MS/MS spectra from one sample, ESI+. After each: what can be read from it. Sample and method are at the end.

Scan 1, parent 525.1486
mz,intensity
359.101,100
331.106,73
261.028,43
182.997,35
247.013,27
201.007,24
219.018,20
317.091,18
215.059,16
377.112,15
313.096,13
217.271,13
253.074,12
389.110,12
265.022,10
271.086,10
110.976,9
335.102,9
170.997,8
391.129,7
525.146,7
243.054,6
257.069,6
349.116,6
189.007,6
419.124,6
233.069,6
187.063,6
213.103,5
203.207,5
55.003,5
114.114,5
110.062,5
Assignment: Unknown. Retention time: 8.0 min.

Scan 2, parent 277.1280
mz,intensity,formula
71.086,100,C5H11+
99.081,86,C6H11O+
115.039,9,C5H7O3+
277.128,8,precursor
97.029,8,C5H5O2+
133.050,7,C5H9O4+
125.024,7,C6H5O3+
173.961,6,
259.118,6,C12H19O6+
231.123,6,C11H19O5+
85.029,5,C4H5O2+
210.070,5,
69.034,4,C4H5O+
198.969,4,
234.990,4,
170.968,4,
117.091,4,
200.979,3,
161.045,3,
73.029,3,
132.958,3,
115.035,2,
254.062,2,
145.960,2,
174.964,2,
138.908,2,
169.966,2,
159.967,2,
253.879,2,
65.907,2,
81.034,2,
Assignment: The ion is C12H21O7+. Confidence 1.00. Retention time: 8.0 min.

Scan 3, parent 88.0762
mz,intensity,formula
60.045,100,C2H6NO+
70.066,75,C4H8N+
88.076,59,precursor
71.050,11,C4H7O+
53.039,6,C4H5+
71.013,5,
66.978,1,
65.995,1,
Assignment: C4H10NO+; most likely C4H9NO as [M+H]+. No structure assigned. Confidence 0.91. Retention time: 8.1 min.
Candidates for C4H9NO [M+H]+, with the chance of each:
N-ethylacetamide, CCNC(C)=O, p=0.43
3-methylazetidin-2-ol, CC1CNC1O, p=0.06
1-methylazetidin-2-ol, CN1CCC1O, p=0.06
2-methylazetidin-2-ol, CC1(O)CCN1, p=0.04
something else, p=0.41

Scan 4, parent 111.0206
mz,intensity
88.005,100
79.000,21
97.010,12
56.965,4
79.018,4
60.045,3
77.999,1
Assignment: Not annotated. Retention time: 8.1 min.

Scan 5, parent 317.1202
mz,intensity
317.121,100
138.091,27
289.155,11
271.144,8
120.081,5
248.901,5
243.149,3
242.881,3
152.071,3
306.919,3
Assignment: Unassigned. Retention time: 8.1 min.

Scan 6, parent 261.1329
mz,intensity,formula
71.086,100,C5H11+
99.081,81,C6H11O+
243.123,23,C12H19O5+
81.034,21,C5H5O+
85.029,20,C4H5O2+
127.039,19,C6H7O3+
109.029,19,C6H5O2+
69.034,17,C4H5O+
97.029,10,C5H5O2+
117.091,8,C6H13O2+
261.133,7,precursor
99.044,5,C5H7O2+
145.050,4,
61.029,1,
53.039,1,
57.034,1,
Assignment: The ion is C12H21O6+. Confidence 1.00. Retention time: 8.1 min.

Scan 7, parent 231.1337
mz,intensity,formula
156.102,100,C8H14NO2+
128.107,48,C7H14NO+
133.061,34,C4H9N2O3+
81.070,34,C6H9+
99.081,27,C6H11O+
71.086,17,C5H11+
76.040,15,C2H6NO2+
178.964,10,
195.138,4,
97.065,3,
128.951,3,
180.962,3,
208.112,3,
207.972,3,
213.148,3,
192.961,3,
109.065,2,
133.101,2,
135.117,2,
69.034,2,
168.201,2,
Assignment: C10H19N2O4+; most likely C10H18N2O4 as [M+H]+. No structure assigned. Confidence 0.97. Retention time: 8.2 min.
Candidates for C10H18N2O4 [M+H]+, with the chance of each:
2-[[2-(hexanoylamino)acetyl]amino]acetic acid, CCCCCC(=O)NCC(=O)NCC(=O)O (in silico), p=0.17
something else, p=0.83

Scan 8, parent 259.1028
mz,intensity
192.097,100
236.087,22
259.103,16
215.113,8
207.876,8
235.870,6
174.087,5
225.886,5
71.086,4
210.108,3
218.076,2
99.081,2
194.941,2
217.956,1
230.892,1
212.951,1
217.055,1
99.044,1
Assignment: No confident match or formula. Retention time: 8.2 min.

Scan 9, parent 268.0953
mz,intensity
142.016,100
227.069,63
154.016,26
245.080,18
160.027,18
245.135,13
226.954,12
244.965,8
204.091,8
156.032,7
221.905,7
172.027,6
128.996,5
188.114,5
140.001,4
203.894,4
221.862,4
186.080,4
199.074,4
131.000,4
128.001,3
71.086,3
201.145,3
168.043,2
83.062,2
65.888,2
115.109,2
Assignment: Unknown. Retention time: 8.2 min.

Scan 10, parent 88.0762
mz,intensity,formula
60.045,100,C2H6NO+
70.066,71,C4H8N+
88.076,57,precursor
71.050,11,C4H7O+
71.013,5,
53.039,4,
56.050,1,
56.900,1,
Assignment: C4H10NO+; most likely C4H9NO as [M+H]+. No structure assigned. Confidence 0.91. Retention time: 8.3 min.
Candidates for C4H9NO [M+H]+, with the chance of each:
N-ethylacetamide, CCNC(C)=O, p=0.43
3-methylazetidin-2-ol, CC1CNC1O, p=0.06
1-methylazetidin-2-ol, CN1CCC1O, p=0.06
2-methylazetidin-2-ol, CC1(O)CCN1, p=0.04
something else, p=0.41

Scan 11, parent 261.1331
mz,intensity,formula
71.086,100,C5H11+
99.081,83,C6H11O+
85.029,19,C4H5O2+
127.039,18,C6H7O3+
243.123,16,C12H19O5+
69.034,15,C4H5O+
81.034,13,C5H5O+
109.029,12,C6H5O2+
97.029,10,C5H5O2+
117.091,9,C6H13O2+
261.133,7,precursor
145.050,4,C6H9O4+
99.045,4,
61.029,2,
87.045,1,
Assignment: The ion is C12H21O6+. Confidence 1.00. Retention time: 8.3 min.

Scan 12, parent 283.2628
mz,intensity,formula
283.263,100,precursor
95.086,27,C7H11+
81.070,21,C6H9+
83.086,19,C6H11+
109.102,18,C8H13+
71.086,12,C5H11+
69.070,12,C5H9+
231.900,12,
97.102,10,C7H13+
67.055,10,C5H7+
99.081,9,C6H11O+
135.117,9,C10H15+
107.086,8,C8H11+
121.102,7,C9H13+
236.878,7,
149.132,7,C11H17+
145.101,7,
159.117,6,
55.055,6,C4H7+
93.070,6,C7H9+
259.894,6,
57.071,5,C4H9+
265.195,5,
163.148,5,
241.884,5,
123.117,5,C9H15+
218.869,5,
247.242,4,C18H31+
157.101,4,
71.050,4,C4H7O+
109.065,4,C7H9O+
119.086,4,C9H11+
85.102,4,C6H13+
88.102,4,
137.133,4,C10H17+
111.117,4,C8H15+
Assignment: The ion is C18H35O2+. Confidence 1.00. Retention time: 8.3 min.

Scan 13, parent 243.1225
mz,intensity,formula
243.123,100,precursor
81.034,78,C5H5O+
109.029,63,C6H5O2+
71.086,46,C5H11+
99.081,40,C6H11O+
69.034,27,C4H5O+
97.029,13,C5H5O2+
127.039,12,C6H7O3+
220.092,8,
117.091,6,C6H13O2+
99.044,5,C5H7O2+
130.008,4,
148.018,4,
85.029,4,C4H5O2+
53.039,3,C4H5+
71.050,3,
162.989,3,
67.055,3,
202.082,3,
179.056,2,
68.930,2,
97.011,2,
119.877,2,
83.066,2,
52.048,2,
54.037,2,
Assignment: The ion is C12H19O5+. Confidence 1.00. Retention time: 8.3 min.

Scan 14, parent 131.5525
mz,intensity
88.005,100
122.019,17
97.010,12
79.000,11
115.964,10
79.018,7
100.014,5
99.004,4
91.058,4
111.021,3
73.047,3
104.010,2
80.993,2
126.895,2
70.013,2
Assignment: No confident match or formula. Retention time: 8.4 min.

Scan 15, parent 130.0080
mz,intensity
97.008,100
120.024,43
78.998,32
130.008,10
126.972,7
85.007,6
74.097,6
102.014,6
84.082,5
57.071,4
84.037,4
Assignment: No confident match or formula. Retention time: 8.5 min.

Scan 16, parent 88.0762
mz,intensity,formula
60.045,100,C2H6NO+
70.066,57,C4H8N+
88.076,43,precursor
71.050,7,C4H7O+
53.039,3,
71.013,3,
Assignment: C4H10NO+; most likely C4H9NO as [M+H]+. No structure assigned. Confidence 0.91. Retention time: 8.5 min.
Candidates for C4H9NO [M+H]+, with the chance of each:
N-ethylacetamide, CCNC(C)=O, p=0.43
3-methylazetidin-2-ol, CC1CNC1O, p=0.06
1-methylazetidin-2-ol, CN1CCC1O, p=0.06
2-methylazetidin-2-ol, CC1(O)CCN1, p=0.04
something else, p=0.41

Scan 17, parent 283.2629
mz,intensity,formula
283.263,100,precursor
95.086,25,C7H11+
81.070,19,C6H9+
109.102,16,C8H13+
83.086,13,C6H11+
69.071,11,C5H9+
135.117,11,C10H15+
97.102,10,C7H13+
259.895,9,
107.086,8,C8H11+
71.086,7,C5H11+
149.133,6,C11H17+
55.055,6,C4H7+
213.889,5,
71.050,5,C4H7O+
231.900,5,
123.117,5,C9H15+
67.055,5,C5H7+
219.057,5,
265.253,5,C18H33O+
57.071,4,C4H9+
236.879,4,
265.195,4,
121.102,4,C9H13+
227.143,4,
85.065,4,C5H9O+
247.242,4,
82.884,3,
133.049,3,
173.133,3,
84.873,3,
172.975,3,
133.846,3,
109.880,3,
50.936,3,
Assignment: The ion is C18H35O2+. Confidence 1.00. Retention time: 8.5 min.

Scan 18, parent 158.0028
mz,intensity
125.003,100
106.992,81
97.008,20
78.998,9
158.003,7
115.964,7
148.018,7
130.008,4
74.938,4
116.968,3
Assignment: Unassigned. Retention time: 8.6 min.

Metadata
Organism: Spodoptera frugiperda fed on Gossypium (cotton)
Acquired on: Q Exactive
Preparation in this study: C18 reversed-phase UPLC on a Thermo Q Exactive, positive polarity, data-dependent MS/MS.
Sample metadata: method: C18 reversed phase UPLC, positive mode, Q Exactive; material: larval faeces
Project: Massive Cotton pos gutcontent faeces
Accession: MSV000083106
